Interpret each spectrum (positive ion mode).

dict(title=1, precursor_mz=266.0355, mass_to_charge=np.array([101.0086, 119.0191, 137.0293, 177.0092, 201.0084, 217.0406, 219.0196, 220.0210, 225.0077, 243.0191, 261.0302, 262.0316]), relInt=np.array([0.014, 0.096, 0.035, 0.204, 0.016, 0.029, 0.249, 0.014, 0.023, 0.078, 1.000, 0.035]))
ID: No confident match or formula. CE 27.5.

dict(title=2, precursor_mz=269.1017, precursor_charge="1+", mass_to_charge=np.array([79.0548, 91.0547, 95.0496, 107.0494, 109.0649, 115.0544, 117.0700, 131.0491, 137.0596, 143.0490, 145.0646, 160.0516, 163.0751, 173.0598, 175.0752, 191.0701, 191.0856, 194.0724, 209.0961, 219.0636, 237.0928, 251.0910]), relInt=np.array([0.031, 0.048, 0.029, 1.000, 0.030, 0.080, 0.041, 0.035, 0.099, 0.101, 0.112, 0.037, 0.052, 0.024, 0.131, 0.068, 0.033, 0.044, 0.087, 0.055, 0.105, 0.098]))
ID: Likely formula C13H16O6 ([M+H]+, ion C13H17O6+). (p = 0.84). CE 27.5.
Fragment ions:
  m/z 91.0547 C7H7+ (C6H10O6 lost)
  m/z 107.0494 C7H7O+ (C6H10O5 lost)
  m/z 115.0544 C9H7+ (C4H10O6 lost)
  m/z 117.0700 C9H9+ (C4H8O6 lost)
  m/z 137.0596 C8H9O2+ (C5H8O4 lost)
  m/z 143.0490 C10H7O+ (C3H10O5 lost)
  m/z 145.0646 C10H9O+ (C3H8O5 lost)
  m/z 163.0751 C10H11O2+ (C3H6O4 lost)
  m/z 175.0752 C11H11O2+ (C2H6O4 lost)
  m/z 191.0701 C11H11O3+ (C2H6O3 lost)
  m/z 251.0910 C13H15O5+ (H2O lost)

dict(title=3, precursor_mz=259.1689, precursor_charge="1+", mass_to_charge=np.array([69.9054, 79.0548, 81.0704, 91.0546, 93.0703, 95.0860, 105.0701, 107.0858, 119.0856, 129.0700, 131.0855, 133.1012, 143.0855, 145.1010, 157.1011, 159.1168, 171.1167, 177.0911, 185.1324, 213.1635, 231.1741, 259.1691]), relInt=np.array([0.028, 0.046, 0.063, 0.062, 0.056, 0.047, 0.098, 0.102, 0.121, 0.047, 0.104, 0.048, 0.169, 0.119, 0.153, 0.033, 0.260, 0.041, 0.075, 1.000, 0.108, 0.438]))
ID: The ion is C17H23O2+. (p = 1.00). CE 27.5.
Fragment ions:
  m/z 79.0548 C6H7+ (C11H16O2 lost)
  m/z 81.0704 C6H9+ (C11H14O2 lost)
  m/z 91.0546 C7H7+ (C10H16O2 lost)
  m/z 93.0703 C7H9+ (C10H14O2 lost)
  m/z 95.0860 C7H11+ (C10H12O2 lost)
  m/z 105.0701 C8H9+ (C9H14O2 lost)
  m/z 107.0858 C8H11+ (C9H12O2 lost)
  m/z 119.0856 C9H11+ (C8H12O2 lost)
  m/z 129.0700 C10H9+ (C7H14O2 lost)
  m/z 131.0855 C10H11+ (C7H12O2 lost)
  m/z 133.1012 C10H13+ (C7H10O2 lost)
  m/z 143.0855 C11H11+ (C6H12O2 lost)
  m/z 145.1010 C11H13+ (C6H10O2 lost)
  m/z 157.1011 C12H13+ (C5H10O2 lost)
  m/z 171.1167 C13H15+ (C4H8O2 lost)
  m/z 177.0911 C11H13O2+ (C6H10 lost)
  m/z 185.1324 C14H17+ (C3H6O2 lost)
  m/z 213.1635 C16H21+ (CH2O2 lost)
  m/z 231.1741 C16H23O+ (CO lost)
  m/z 259.1691 precursor

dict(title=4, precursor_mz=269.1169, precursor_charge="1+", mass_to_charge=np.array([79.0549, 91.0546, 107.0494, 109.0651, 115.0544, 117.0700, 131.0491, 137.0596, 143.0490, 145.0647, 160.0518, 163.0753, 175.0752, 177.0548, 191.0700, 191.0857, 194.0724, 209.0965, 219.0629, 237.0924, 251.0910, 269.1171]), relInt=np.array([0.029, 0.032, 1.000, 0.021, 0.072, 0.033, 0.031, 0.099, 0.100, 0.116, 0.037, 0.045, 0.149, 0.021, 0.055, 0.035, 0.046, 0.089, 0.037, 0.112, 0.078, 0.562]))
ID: The ion is C17H17O3+. (p = 1.00). CE 27.5.
Fragment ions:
  m/z 107.0494 C7H7O+ (C10H10O2 lost)
  m/z 115.0544 C9H7+ (C8H10O3 lost)
  m/z 137.0596 C8H9O2+ (C9H8O lost)
  m/z 143.0490 C10H7O+ (C7H10O2 lost)
  m/z 145.0647 C10H9O+ (C7H8O2 lost)
  m/z 163.0753 C10H11O2+ (C7H6O lost)
  m/z 175.0752 C11H11O2+ (C6H6O lost)
  m/z 191.0700 C11H11O3+ (C6H6 lost)
  m/z 209.0965 C15H13O+ (C2H4O2 lost)
  m/z 269.1171 precursor

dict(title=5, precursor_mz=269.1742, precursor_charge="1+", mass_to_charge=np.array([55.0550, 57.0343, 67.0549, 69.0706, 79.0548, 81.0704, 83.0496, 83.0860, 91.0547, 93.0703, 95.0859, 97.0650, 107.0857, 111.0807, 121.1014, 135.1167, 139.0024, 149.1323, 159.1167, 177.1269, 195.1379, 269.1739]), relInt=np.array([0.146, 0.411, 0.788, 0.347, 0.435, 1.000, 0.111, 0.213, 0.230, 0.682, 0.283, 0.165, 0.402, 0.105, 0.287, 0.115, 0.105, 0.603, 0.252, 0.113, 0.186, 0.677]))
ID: The ion is C15H25O4+. (p = 1.00). CE 27.5.
Fragment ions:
  m/z 55.0550 C4H7+
  m/z 57.0343 C3H5O+
  m/z 67.0549 C5H7+
  m/z 69.0706 C5H9+
  m/z 79.0548 C6H7+ (C9H18O4 lost)
  m/z 81.0704 C6H9+ (C9H16O4 lost)
  m/z 83.0496 C5H7O+ (C10H18O3 lost)
  m/z 83.0860 C6H11+ (C9H14O4 lost)
  m/z 91.0547 C7H7+ (C8H18O4 lost)
  m/z 93.0703 C7H9+ (C8H16O4 lost)
  m/z 95.0859 C7H11+ (C8H14O4 lost)
  m/z 97.0650 C6H9O+ (C9H16O3 lost)
  m/z 107.0857 C8H11+ (C7H14O4 lost)
  m/z 111.0807 C7H11O+ (C8H14O3 lost)
  m/z 121.1014 C9H13+ (C6H12O4 lost)
  m/z 135.1167 C10H15+ (C5H10O4 lost)
  m/z 149.1323 C11H17+ (C4H8O4 lost)
  m/z 159.1167 C12H15+ (C3H10O4 lost)
  m/z 177.1269 C12H17O+ (C3H8O3 lost)
  m/z 195.1379 C12H19O2+ (C3H6O2 lost)
  m/z 269.1739 precursor

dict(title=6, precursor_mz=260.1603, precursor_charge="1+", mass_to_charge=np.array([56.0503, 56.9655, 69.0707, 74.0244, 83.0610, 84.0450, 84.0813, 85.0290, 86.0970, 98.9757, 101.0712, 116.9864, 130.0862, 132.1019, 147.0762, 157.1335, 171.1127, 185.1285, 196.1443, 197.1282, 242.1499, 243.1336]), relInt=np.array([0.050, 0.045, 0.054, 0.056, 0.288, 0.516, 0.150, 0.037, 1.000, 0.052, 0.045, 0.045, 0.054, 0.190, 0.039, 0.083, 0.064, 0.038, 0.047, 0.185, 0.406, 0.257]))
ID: Likely formula C11H21N3O4 ([M+H]+, ion C11H22N3O4+). Class: Carboxylic acids and derivatives. (p = 0.96). CE 27.5.
Fragment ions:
  m/z 56.0503 C3H6N+
  m/z 69.0707 C5H9+ (C6H13N3O4 lost)
  m/z 74.0244 C2H4NO2+ (C9H18N2O2 lost)
  m/z 83.0610 C4H7N2+ (C7H15NO4 lost)
  m/z 84.0450 C4H6NO+ (C7H16N2O3 lost)
  m/z 84.0813 C5H10N+ (C6H12N2O4 lost)
  m/z 86.0970 C5H12N+ (C6H10N2O4 lost)
  m/z 101.0712 C4H9N2O+ (C7H13NO3 lost)
  m/z 130.0862 C6H12NO2+ (C5H10N2O2 lost)
  m/z 132.1019 C6H14NO2+ (C5H8N2O2 lost)
  m/z 157.1335 C8H17N2O+ (C3H5NO3 lost)
  m/z 171.1127 C8H15N2O2+ (C3H7NO2 lost)
  m/z 196.1443 C10H18N3O+ (CH2O2 + H2O lost)
  m/z 197.1282 C10H17N2O2+ (CH5NO2 lost)
  m/z 242.1499 C11H20N3O3+ (H2O lost)
  m/z 243.1336 C11H19N2O4+ (NH3 lost)
Chance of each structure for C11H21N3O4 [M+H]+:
  Gln-Ile, CCC(C)C(NC(=O)C(N)CCC(N)=O)C(=O)O 13%
  Gln-Leu, CC(C)CC(NC(=O)C(N)CCC(N)=O)C(=O)O 4%
  other 83%

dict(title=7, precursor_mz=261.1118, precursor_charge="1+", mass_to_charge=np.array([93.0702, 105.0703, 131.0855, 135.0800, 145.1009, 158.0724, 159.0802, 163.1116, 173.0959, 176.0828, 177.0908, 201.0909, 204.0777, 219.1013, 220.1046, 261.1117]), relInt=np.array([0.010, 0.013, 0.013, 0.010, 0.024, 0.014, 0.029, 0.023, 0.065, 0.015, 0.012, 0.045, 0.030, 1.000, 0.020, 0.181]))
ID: The ion is C15H17O4+. (p = 0.99). CE 27.5.
Fragment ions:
  m/z 173.0959 C12H13O+ (C3H4O3 lost)
  m/z 201.0909 C13H13O2+ (C2H4O2 lost)
  m/z 219.1013 C13H15O3+ (C2H2O lost)
  m/z 261.1117 precursor

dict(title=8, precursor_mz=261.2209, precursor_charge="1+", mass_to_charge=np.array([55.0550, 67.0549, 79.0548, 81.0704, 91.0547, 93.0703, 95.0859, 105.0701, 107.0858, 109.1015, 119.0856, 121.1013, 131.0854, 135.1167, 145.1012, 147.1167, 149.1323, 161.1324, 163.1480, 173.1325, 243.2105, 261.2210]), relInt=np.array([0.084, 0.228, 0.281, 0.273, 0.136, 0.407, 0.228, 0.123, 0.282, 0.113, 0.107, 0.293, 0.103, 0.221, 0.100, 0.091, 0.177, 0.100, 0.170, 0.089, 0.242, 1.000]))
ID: The ion is C18H29O+. (p = 1.00). CE 27.5.
Fragment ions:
  m/z 55.0550 C4H7+
  m/z 67.0549 C5H7+ (C13H22O lost)
  m/z 79.0548 C6H7+ (C12H22O lost)
  m/z 81.0704 C6H9+ (C12H20O lost)
  m/z 91.0547 C7H7+ (C11H22O lost)
  m/z 93.0703 C7H9+ (C11H20O lost)
  m/z 95.0859 C7H11+ (C11H18O lost)
  m/z 105.0701 C8H9+ (C10H20O lost)
  m/z 107.0858 C8H11+ (C10H18O lost)
  m/z 109.1015 C8H13+ (C10H16O lost)
  m/z 119.0856 C9H11+ (C9H18O lost)
  m/z 121.1013 C9H13+ (C9H16O lost)
  m/z 131.0854 C10H11+ (C8H18O lost)
  m/z 135.1167 C10H15+ (C8H14O lost)
  m/z 145.1012 C11H13+ (C7H16O lost)
  m/z 147.1167 C11H15+ (C7H14O lost)
  m/z 149.1323 C11H17+ (C7H12O lost)
  m/z 161.1324 C12H17+ (C6H12O lost)
  m/z 163.1480 C12H19+ (C6H10O lost)
  m/z 173.1325 C13H17+ (C5H12O lost)
  m/z 243.2105 C18H27+ (H2O lost)
  m/z 261.2210 precursor

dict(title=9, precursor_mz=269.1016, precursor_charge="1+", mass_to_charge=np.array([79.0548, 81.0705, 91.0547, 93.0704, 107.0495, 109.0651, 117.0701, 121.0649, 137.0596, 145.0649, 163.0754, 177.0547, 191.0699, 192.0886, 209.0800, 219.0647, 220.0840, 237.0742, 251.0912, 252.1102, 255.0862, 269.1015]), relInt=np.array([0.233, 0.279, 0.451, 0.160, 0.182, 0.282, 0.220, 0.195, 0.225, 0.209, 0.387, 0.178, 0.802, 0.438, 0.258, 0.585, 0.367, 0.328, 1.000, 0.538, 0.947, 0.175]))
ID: Likely formula C13H16O6 ([M+H]+, ion C13H17O6+). (p = 0.94). CE 27.5.
Fragment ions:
  m/z 79.0548 C6H7+ (C7H10O6 lost)
  m/z 81.0705 C6H9+ (C7H8O6 lost)
  m/z 91.0547 C7H7+ (C6H10O6 lost)
  m/z 93.0704 C7H9+ (C6H8O6 lost)
  m/z 107.0495 C7H7O+ (C6H10O5 lost)
  m/z 109.0651 C7H9O+ (C6H8O5 lost)
  m/z 117.0701 C9H9+ (C4H8O6 lost)
  m/z 121.0649 C8H9O+ (C5H8O5 lost)
  m/z 137.0596 C8H9O2+ (C5H8O4 lost)
  m/z 145.0649 C10H9O+ (C3H8O5 lost)
  m/z 163.0754 C10H11O2+ (C3H6O4 lost)
  m/z 177.0547 C10H9O3+ (C3H8O3 lost)
  m/z 191.0699 C11H11O3+ (C2H6O3 lost)
  m/z 219.0647 C12H11O4+ (CH6O2 lost)
  m/z 251.0912 C13H15O5+ (H2O lost)
  m/z 255.0862 C12H15O6+ (CH2 lost)
  m/z 269.1015 precursor

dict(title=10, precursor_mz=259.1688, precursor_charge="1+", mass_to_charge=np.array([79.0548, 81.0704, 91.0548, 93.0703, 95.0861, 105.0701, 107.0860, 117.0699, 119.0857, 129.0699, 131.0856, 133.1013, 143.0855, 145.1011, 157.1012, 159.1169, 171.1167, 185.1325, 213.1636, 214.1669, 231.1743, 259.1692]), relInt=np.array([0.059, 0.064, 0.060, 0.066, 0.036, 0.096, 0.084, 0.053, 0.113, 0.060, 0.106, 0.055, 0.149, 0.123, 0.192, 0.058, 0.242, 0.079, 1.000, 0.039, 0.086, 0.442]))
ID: The ion is C17H23O2+. (p = 1.00). CE 27.5.
Fragment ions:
  m/z 79.0548 C6H7+ (C11H16O2 lost)
  m/z 81.0704 C6H9+ (C11H14O2 lost)
  m/z 91.0548 C7H7+ (C10H16O2 lost)
  m/z 93.0703 C7H9+ (C10H14O2 lost)
  m/z 105.0701 C8H9+ (C9H14O2 lost)
  m/z 107.0860 C8H11+ (C9H12O2 lost)
  m/z 117.0699 C9H9+ (C8H14O2 lost)
  m/z 119.0857 C9H11+ (C8H12O2 lost)
  m/z 129.0699 C10H9+ (C7H14O2 lost)
  m/z 131.0856 C10H11+ (C7H12O2 lost)
  m/z 133.1013 C10H13+ (C7H10O2 lost)
  m/z 143.0855 C11H11+ (C6H12O2 lost)
  m/z 145.1011 C11H13+ (C6H10O2 lost)
  m/z 157.1012 C12H13+ (C5H10O2 lost)
  m/z 159.1169 C12H15+ (C5H8O2 lost)
  m/z 171.1167 C13H15+ (C4H8O2 lost)
  m/z 185.1325 C14H17+ (C3H6O2 lost)
  m/z 213.1636 C16H21+ (CH2O2 lost)
  m/z 231.1743 C16H23O+ (CO lost)
  m/z 259.1692 precursor

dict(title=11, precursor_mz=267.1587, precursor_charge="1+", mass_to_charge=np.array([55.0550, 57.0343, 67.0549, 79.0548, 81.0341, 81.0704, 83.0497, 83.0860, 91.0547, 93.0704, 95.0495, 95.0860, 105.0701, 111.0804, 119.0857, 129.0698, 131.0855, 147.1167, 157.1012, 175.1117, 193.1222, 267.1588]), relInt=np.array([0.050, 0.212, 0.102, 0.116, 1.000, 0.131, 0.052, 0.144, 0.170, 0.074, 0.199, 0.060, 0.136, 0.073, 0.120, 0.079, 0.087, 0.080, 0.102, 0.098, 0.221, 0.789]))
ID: The ion is C15H23O4+. (p = 0.99). CE 27.5.
Fragment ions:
  m/z 55.0550 C4H7+
  m/z 57.0343 C3H5O+
  m/z 67.0549 C5H7+
  m/z 79.0548 C6H7+ (C9H16O4 lost)
  m/z 81.0341 C5H5O+ (C10H18O3 lost)
  m/z 81.0704 C6H9+ (C9H14O4 lost)
  m/z 83.0497 C5H7O+ (C10H16O3 lost)
  m/z 83.0860 C6H11+ (C9H12O4 lost)
  m/z 91.0547 C7H7+ (C8H16O4 lost)
  m/z 93.0704 C7H9+ (C8H14O4 lost)
  m/z 95.0495 C6H7O+ (C9H16O3 lost)
  m/z 95.0860 C7H11+ (C8H12O4 lost)
  m/z 105.0701 C8H9+ (C7H14O4 lost)
  m/z 111.0804 C7H11O+ (C8H12O3 lost)
  m/z 119.0857 C9H11+ (C6H12O4 lost)
  m/z 129.0698 C10H9+ (C5H14O4 lost)
  m/z 131.0855 C10H11+ (C5H12O4 lost)
  m/z 147.1167 C11H15+ (C4H8O4 lost)
  m/z 157.1012 C12H13+ (C3H10O4 lost)
  m/z 175.1117 C12H15O+ (C3H8O3 lost)
  m/z 193.1222 C12H17O2+ (C3H6O2 lost)
  m/z 267.1588 precursor

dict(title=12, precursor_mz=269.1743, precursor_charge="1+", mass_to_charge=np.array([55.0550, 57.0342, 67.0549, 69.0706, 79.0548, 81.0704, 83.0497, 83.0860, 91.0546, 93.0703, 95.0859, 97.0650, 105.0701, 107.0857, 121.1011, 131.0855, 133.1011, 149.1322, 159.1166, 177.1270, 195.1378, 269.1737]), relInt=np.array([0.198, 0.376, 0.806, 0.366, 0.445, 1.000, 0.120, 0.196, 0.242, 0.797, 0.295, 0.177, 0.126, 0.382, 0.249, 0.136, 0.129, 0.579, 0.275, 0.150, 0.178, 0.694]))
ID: The ion is C15H25O4+. (p = 1.00). CE 27.5.
Fragment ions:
  m/z 55.0550 C4H7+
  m/z 57.0342 C3H5O+
  m/z 67.0549 C5H7+
  m/z 69.0706 C5H9+
  m/z 79.0548 C6H7+ (C9H18O4 lost)
  m/z 81.0704 C6H9+ (C9H16O4 lost)
  m/z 83.0497 C5H7O+ (C10H18O3 lost)
  m/z 83.0860 C6H11+ (C9H14O4 lost)
  m/z 91.0546 C7H7+ (C8H18O4 lost)
  m/z 93.0703 C7H9+ (C8H16O4 lost)
  m/z 95.0859 C7H11+ (C8H14O4 lost)
  m/z 97.0650 C6H9O+ (C9H16O3 lost)
  m/z 105.0701 C8H9+ (C7H16O4 lost)
  m/z 107.0857 C8H11+ (C7H14O4 lost)
  m/z 121.1011 C9H13+ (C6H12O4 lost)
  m/z 131.0855 C10H11+ (C5H14O4 lost)
  m/z 133.1011 C10H13+ (C5H12O4 lost)
  m/z 149.1322 C11H17+ (C4H8O4 lost)
  m/z 159.1166 C12H15+ (C3H10O4 lost)
  m/z 177.1270 C12H17O+ (C3H8O3 lost)
  m/z 195.1378 C12H19O2+ (C3H6O2 lost)
  m/z 269.1737 precursor

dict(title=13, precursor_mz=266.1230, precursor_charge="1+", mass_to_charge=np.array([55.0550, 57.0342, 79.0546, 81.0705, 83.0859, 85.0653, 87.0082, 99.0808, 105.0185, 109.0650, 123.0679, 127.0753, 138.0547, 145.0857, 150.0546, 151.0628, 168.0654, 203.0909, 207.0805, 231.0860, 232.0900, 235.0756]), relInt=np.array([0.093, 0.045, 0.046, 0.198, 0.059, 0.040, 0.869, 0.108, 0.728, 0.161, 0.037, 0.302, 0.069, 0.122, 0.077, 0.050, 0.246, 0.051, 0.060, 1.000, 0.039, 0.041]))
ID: The ion is C10H20NO7+. (p = 1.00). CE 27.5.
Fragment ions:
  m/z 55.0550 C4H7+
  m/z 57.0342 C3H5O+
  m/z 79.0546 C6H7+ (C4H13NO7 lost)
  m/z 81.0705 C6H9+ (C4H11NO7 lost)
  m/z 83.0859 C6H11+ (C4H9NO7 lost)
  m/z 85.0653 C5H9O+ (C5H11NO6 lost)
  m/z 87.0082 C3H3O3+ (C7H17NO4 lost)
  m/z 99.0808 C6H11O+ (C4H9NO6 lost)
  m/z 105.0185 C3H5O4+ (C7H15NO3 lost)
  m/z 109.0650 C7H9O+ (C3H11NO6 lost)
  m/z 127.0753 C7H11O2+ (C3H9NO5 lost)
  m/z 145.0857 C7H13O3+ (C3H7NO4 lost)
  m/z 150.0546 C8H8NO2+ (C2H12O5 lost)
  m/z 168.0654 C8H10NO3+ (C2H10O4 lost)
  m/z 203.0909 C9H15O5+ (CH5NO2 lost)
  m/z 231.0860 C10H15O6+ (H2O + NH3 lost)

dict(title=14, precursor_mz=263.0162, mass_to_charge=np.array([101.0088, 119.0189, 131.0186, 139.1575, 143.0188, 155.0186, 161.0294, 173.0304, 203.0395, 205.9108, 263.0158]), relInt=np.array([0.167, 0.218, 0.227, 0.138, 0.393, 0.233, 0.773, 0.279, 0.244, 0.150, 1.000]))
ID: No annotation. CE 27.5.

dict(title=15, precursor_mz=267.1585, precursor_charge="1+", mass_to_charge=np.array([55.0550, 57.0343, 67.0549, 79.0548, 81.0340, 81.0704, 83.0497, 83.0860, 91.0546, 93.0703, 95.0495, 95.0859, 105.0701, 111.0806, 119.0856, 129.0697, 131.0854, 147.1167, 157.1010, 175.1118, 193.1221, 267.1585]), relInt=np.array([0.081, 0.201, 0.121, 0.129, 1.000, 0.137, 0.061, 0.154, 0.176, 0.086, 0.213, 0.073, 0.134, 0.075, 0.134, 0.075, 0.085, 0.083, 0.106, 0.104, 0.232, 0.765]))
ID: The ion is C15H23O4+. (p = 0.99). CE 27.5.
Fragment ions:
  m/z 55.0550 C4H7+
  m/z 57.0343 C3H5O+
  m/z 67.0549 C5H7+
  m/z 79.0548 C6H7+ (C9H16O4 lost)
  m/z 81.0340 C5H5O+ (C10H18O3 lost)
  m/z 81.0704 C6H9+ (C9H14O4 lost)
  m/z 83.0497 C5H7O+ (C10H16O3 lost)
  m/z 83.0860 C6H11+ (C9H12O4 lost)
  m/z 91.0546 C7H7+ (C8H16O4 lost)
  m/z 93.0703 C7H9+ (C8H14O4 lost)
  m/z 95.0495 C6H7O+ (C9H16O3 lost)
  m/z 95.0859 C7H11+ (C8H12O4 lost)
  m/z 105.0701 C8H9+ (C7H14O4 lost)
  m/z 111.0806 C7H11O+ (C8H12O3 lost)
  m/z 119.0856 C9H11+ (C6H12O4 lost)
  m/z 129.0697 C10H9+ (C5H14O4 lost)
  m/z 131.0854 C10H11+ (C5H12O4 lost)
  m/z 147.1167 C11H15+ (C4H8O4 lost)
  m/z 157.1010 C12H13+ (C3H10O4 lost)
  m/z 175.1118 C12H15O+ (C3H8O3 lost)
  m/z 193.1221 C12H17O2+ (C3H6O2 lost)
  m/z 267.1585 precursor

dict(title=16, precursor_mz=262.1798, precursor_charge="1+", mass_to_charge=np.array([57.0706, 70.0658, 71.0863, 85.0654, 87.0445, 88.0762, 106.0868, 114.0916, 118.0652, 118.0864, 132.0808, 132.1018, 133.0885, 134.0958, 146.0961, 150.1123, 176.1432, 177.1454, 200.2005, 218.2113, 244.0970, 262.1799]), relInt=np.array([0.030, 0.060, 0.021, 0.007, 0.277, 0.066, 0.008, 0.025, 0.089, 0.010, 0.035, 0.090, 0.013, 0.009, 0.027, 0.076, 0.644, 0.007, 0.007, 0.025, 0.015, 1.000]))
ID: The ion is C16H24NO2+. (p = 0.99). CE 27.5.
Fragment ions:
  m/z 57.0706 C4H9+
  m/z 70.0658 C4H8N+ (C12H16O2 lost)
  m/z 87.0445 C4H7O2+ (C12H17N lost)
  m/z 88.0762 C4H10NO+ (C12H14O lost)
  m/z 118.0652 C8H8N+ (C8H16O2 lost)
  m/z 132.0808 C9H10N+ (C7H14O2 lost)
  m/z 132.1018 C6H14NO2+ (C10H10 lost)
  m/z 146.0961 C10H12N+ (C6H12O2 lost)
  m/z 176.1432 C12H18N+ (C4H6O2 lost)
  m/z 262.1799 precursor

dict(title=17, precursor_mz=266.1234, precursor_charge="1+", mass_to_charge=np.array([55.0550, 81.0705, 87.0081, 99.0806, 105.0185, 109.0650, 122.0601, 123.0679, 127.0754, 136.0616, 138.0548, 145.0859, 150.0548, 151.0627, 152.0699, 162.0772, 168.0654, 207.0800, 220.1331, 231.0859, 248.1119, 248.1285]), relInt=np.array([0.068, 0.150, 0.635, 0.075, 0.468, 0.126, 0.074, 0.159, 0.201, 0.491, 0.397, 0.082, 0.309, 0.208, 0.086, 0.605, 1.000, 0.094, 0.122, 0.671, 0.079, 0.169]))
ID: The ion is C10H20NO7+. (p = 0.96). CE 27.5.
Fragment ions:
  m/z 55.0550 C4H7+
  m/z 81.0705 C6H9+ (C4H11NO7 lost)
  m/z 87.0081 C3H3O3+ (C7H17NO4 lost)
  m/z 99.0806 C6H11O+ (C4H9NO6 lost)
  m/z 105.0185 C3H5O4+ (C7H15NO3 lost)
  m/z 109.0650 C7H9O+ (C3H11NO6 lost)
  m/z 127.0754 C7H11O2+ (C3H9NO5 lost)
  m/z 145.0859 C7H13O3+ (C3H7NO4 lost)
  m/z 150.0548 C8H8NO2+ (C2H12O5 lost)
  m/z 151.0627 C8H9NO2+•
  m/z 152.0699 C8H10NO2+ (C2H10O5 lost)
  m/z 162.0772 C6H12NO4+ (C4H8O3 lost)
  m/z 168.0654 C8H10NO3+ (C2H10O4 lost)
  m/z 231.0859 C10H15O6+ (H2O + NH3 lost)

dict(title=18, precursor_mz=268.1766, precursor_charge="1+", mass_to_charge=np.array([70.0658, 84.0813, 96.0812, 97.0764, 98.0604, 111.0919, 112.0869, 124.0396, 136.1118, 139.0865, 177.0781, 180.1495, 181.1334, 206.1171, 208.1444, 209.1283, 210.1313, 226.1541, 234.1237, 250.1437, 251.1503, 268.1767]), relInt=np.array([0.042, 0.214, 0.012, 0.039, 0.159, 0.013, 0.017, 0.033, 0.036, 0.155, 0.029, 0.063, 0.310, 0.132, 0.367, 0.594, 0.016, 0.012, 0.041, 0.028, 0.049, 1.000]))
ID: Likely formula C12H21N5O2 ([M+H]+, ion C12H22N5O2+). Class: Carboxylic acids and derivatives. (p = 0.79). CE 27.5.
Fragment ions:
  m/z 70.0658 C4H8N+ (C8H14N4O2 lost)
  m/z 84.0813 C5H10N+ (C7H12N4O2 lost)
  m/z 97.0764 C5H9N2+ (C7H13N3O2 lost)
  m/z 98.0604 C5H8NO+ (C7H14N4O lost)
  m/z 124.0396 C6H6NO2+ (C6H16N4 lost)
  m/z 136.1118 C9H14N+ (C3H8N4O2 lost)
  m/z 139.0865 C7H11N2O+ (C5H11N3O lost)
  m/z 180.1495 C10H18N3+ (C2H4N2O2 lost)
  m/z 181.1334 C10H17N2O+ (C2H5N3O lost)
  m/z 208.1444 C11H18N3O+ (CH4N2O lost)
  m/z 209.1283 C11H17N2O2+ (CH5N3 lost)
  m/z 251.1503 C12H19N4O2+ (NH3 lost)
  m/z 268.1767 precursor

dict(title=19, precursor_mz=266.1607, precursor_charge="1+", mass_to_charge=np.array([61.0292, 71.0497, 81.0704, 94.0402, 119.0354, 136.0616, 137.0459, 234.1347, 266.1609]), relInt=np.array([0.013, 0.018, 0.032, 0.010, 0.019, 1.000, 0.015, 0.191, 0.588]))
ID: Likely formula C12H19N5O2 ([M+H]+, ion C12H20N5O2+). Class: Imidazopyrimidines. (p = 0.99). CE 27.5.
Fragment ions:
  m/z 136.0616 C5H6N5+ (C7H14O2 lost)
  m/z 234.1347 C11H16N5O+ (CH4O lost)
  m/z 266.1609 precursor

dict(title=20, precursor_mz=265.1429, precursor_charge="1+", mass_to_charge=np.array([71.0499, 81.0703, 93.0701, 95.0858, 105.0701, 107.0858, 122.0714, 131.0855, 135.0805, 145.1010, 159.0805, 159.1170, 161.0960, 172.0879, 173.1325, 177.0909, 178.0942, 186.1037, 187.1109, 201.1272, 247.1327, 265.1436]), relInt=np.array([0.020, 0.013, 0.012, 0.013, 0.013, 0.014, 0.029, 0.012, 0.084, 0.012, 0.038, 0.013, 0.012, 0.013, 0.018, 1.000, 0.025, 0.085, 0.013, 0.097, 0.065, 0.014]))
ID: Likely formula C15H20O4 ([M+H]+, ion C15H21O4+). (p = 0.94). CE 27.5.
Fragment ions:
  m/z 135.0805 C9H11O+ (C6H10O3 lost)
  m/z 177.0909 C11H13O2+ (C4H8O2 lost)
  m/z 201.1272 C14H17O+ (CH2O2 + H2O lost)
  m/z 247.1327 C15H19O3+ (H2O lost)
  m/z 265.1436 precursor

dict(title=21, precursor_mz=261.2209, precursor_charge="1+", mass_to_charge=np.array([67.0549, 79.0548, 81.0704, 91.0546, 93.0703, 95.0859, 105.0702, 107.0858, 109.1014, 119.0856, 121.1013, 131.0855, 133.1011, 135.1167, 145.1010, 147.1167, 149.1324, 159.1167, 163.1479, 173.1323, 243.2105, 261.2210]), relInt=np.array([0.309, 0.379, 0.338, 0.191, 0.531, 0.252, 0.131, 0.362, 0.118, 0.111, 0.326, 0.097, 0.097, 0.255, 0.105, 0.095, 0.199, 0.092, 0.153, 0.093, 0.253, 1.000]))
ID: The ion is C18H29O+. (p = 1.00). CE 27.5.
Fragment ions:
  m/z 67.0549 C5H7+ (C13H22O lost)
  m/z 79.0548 C6H7+ (C12H22O lost)
  m/z 81.0704 C6H9+ (C12H20O lost)
  m/z 91.0546 C7H7+ (C11H22O lost)
  m/z 93.0703 C7H9+ (C11H20O lost)
  m/z 95.0859 C7H11+ (C11H18O lost)
  m/z 105.0702 C8H9+ (C10H20O lost)
  m/z 107.0858 C8H11+ (C10H18O lost)
  m/z 109.1014 C8H13+ (C10H16O lost)
  m/z 119.0856 C9H11+ (C9H18O lost)
  m/z 121.1013 C9H13+ (C9H16O lost)
  m/z 131.0855 C10H11+ (C8H18O lost)
  m/z 133.1011 C10H13+ (C8H16O lost)
  m/z 135.1167 C10H15+ (C8H14O lost)
  m/z 145.1010 C11H13+ (C7H16O lost)
  m/z 147.1167 C11H15+ (C7H14O lost)
  m/z 149.1324 C11H17+ (C7H12O lost)
  m/z 159.1167 C12H15+ (C6H14O lost)
  m/z 163.1479 C12H19+ (C6H10O lost)
  m/z 173.1323 C13H17+ (C5H12O lost)
  m/z 243.2105 C18H27+ (H2O lost)
  m/z 261.2210 precursor

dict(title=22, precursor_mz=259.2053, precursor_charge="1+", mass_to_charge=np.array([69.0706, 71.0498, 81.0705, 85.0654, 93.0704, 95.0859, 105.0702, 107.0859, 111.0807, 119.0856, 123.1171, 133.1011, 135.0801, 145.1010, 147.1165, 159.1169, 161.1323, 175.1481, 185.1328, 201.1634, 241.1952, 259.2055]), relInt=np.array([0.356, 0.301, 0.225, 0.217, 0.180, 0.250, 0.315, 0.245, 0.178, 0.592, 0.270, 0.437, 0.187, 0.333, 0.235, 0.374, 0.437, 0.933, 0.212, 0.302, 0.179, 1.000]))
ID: The ion is C18H27O+. Class: Prenol lipids. (p = 1.00). CE 27.5.
Fragment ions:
  m/z 69.0706 C5H9+ (C13H18O lost)
  m/z 71.0498 C4H7O+ (C14H20 lost)
  m/z 81.0705 C6H9+ (C12H18O lost)
  m/z 85.0654 C5H9O+ (C13H18 lost)
  m/z 93.0704 C7H9+ (C11H18O lost)
  m/z 95.0859 C7H11+ (C11H16O lost)
  m/z 105.0702 C8H9+ (C10H18O lost)
  m/z 107.0859 C8H11+ (C10H16O lost)
  m/z 111.0807 C7H11O+ (C11H16 lost)
  m/z 119.0856 C9H11+ (C9H16O lost)
  m/z 123.1171 C9H15+ (C9H12O lost)
  m/z 133.1011 C10H13+ (C8H14O lost)
  m/z 135.0801 C9H11O+ (C9H16 lost)
  m/z 145.1010 C11H13+ (C7H14O lost)
  m/z 147.1165 C11H15+ (C7H12O lost)
  m/z 159.1169 C12H15+ (C6H12O lost)
  m/z 161.1323 C12H17+ (C6H10O lost)
  m/z 175.1481 C13H19+ (C5H8O lost)
  m/z 185.1328 C14H17+ (C4H10O lost)
  m/z 201.1634 C15H21+ (C3H6O lost)
  m/z 241.1952 C18H25+ (H2O lost)
  m/z 259.2055 precursor

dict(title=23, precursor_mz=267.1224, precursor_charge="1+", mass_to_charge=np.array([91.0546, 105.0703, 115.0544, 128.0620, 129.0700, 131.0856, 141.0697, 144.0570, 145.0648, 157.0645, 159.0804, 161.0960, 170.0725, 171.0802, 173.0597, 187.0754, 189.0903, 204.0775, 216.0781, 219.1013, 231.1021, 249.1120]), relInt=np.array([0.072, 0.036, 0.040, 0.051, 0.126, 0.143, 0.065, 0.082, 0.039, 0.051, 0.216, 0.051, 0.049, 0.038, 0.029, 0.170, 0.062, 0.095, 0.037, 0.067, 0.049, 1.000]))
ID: Likely formula C14H18O5 ([M+H]+, ion C14H19O5+). (p = 0.91). CE 27.5.
Fragment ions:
  m/z 91.0546 C7H7+ (C7H12O5 lost)
  m/z 115.0544 C9H7+ (C5H12O5 lost)
  m/z 129.0700 C10H9+ (C4H10O5 lost)
  m/z 131.0856 C10H11+ (C4H8O5 lost)
  m/z 141.0697 C11H9+ (C3H10O5 lost)
  m/z 157.0645 C11H9O+ (C3H10O4 lost)
  m/z 159.0804 C11H11O+ (C3H8O4 lost)
  m/z 161.0960 C11H13O+ (C3H6O4 lost)
  m/z 187.0754 C12H11O2+ (C2H8O3 lost)
  m/z 189.0903 C12H13O2+ (C2H6O3 lost)
  m/z 219.1013 C13H15O3+ (CH4O2 lost)
  m/z 231.1021 C14H15O3+ (2 H2O lost)
  m/z 249.1120 C14H17O4+ (H2O lost)

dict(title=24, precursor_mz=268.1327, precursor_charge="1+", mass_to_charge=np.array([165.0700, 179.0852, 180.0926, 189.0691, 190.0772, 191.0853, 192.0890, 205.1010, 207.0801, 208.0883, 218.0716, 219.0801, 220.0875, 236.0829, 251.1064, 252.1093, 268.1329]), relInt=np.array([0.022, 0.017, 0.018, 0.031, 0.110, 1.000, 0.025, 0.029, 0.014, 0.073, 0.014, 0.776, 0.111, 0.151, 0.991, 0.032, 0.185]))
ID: 1-methoxy-5,6,6a,7-tetrahydro-4H-dibenzo[de,g]quinolin-2-ol, C17H17NO2, [M+H]+, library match (level 2). SMILES c1ccc2c(c1)CC1NCCc3cc(O)c(OC)c-2c31. CE 27.5.
Fragment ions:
  m/z 189.0691 C15H9+ (C2H9NO2 lost)
  m/z 190.0772 C15H10+•
  m/z 191.0853 C15H11+ (C2H7NO2 lost)
  m/z 219.0801 C16H11O+ (CH7NO lost)
  m/z 236.0829 C16H12O2+•
  m/z 251.1064 C17H15O2+ (NH3 lost)
  m/z 268.1329 precursor

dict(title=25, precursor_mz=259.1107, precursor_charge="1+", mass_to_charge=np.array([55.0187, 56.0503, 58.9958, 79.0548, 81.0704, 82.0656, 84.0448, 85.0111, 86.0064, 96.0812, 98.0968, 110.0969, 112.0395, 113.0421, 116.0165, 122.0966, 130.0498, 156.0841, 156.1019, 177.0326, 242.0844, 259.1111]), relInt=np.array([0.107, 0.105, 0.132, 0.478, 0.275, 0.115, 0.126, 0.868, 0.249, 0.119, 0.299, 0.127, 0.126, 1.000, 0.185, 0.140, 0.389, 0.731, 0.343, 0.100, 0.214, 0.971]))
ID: Likely formula C11H18N2O3S ([M+H]+, ion C11H19N2O3S+). (p = 0.77). CE 27.5.
Fragment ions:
  m/z 55.0187 C3H3O+
  m/z 56.0503 C3H6N+
  m/z 58.9958 C2H3S+
  m/z 79.0548 C6H7+ (C5H12N2O3S lost)
  m/z 81.0704 C6H9+ (C5H10N2O3S lost)
  m/z 82.0656 C5H8N+ (C6H11NO3S lost)
  m/z 84.0448 C4H6NO+ (C7H13NO2S lost)
  m/z 85.0111 C4H5S+ (C7H14N2O3 lost)
  m/z 86.0064 C3H4NS+ (C8H15NO3 lost)
  m/z 96.0812 C6H10N+ (C5H9NO3S lost)
  m/z 98.0968 C6H12N+ (C5H7NO3S lost)
  m/z 110.0969 C7H12N+ (C4H7NO3S lost)
  m/z 112.0395 C5H6NO2+ (C6H13NOS lost)
  m/z 113.0421 C6H9S+ (C5H10N2O3 lost)
  m/z 116.0165 C4H6NOS+ (C7H13NO2 lost)
  m/z 122.0966 C8H12N+ (C3H7NO3S lost)
  m/z 130.0498 C5H8NO3+ (C6H11NS lost)
  m/z 156.0841 C8H14NS+ (C3H5NO3 lost)
  m/z 156.1019 C8H14NO2+ (C3H5NOS lost)
  m/z 177.0326 C5H9N2O3S+ (C6H10 lost)
  m/z 242.0844 C11H16NO3S+ (NH3 lost)
  m/z 259.1111 precursor

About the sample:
Study organism: Ziziphus jujuba
Acquired on: Q Exactive
Project: Reference metabolome of Ziziphus jujuba, several tissues, redundant spectra removed
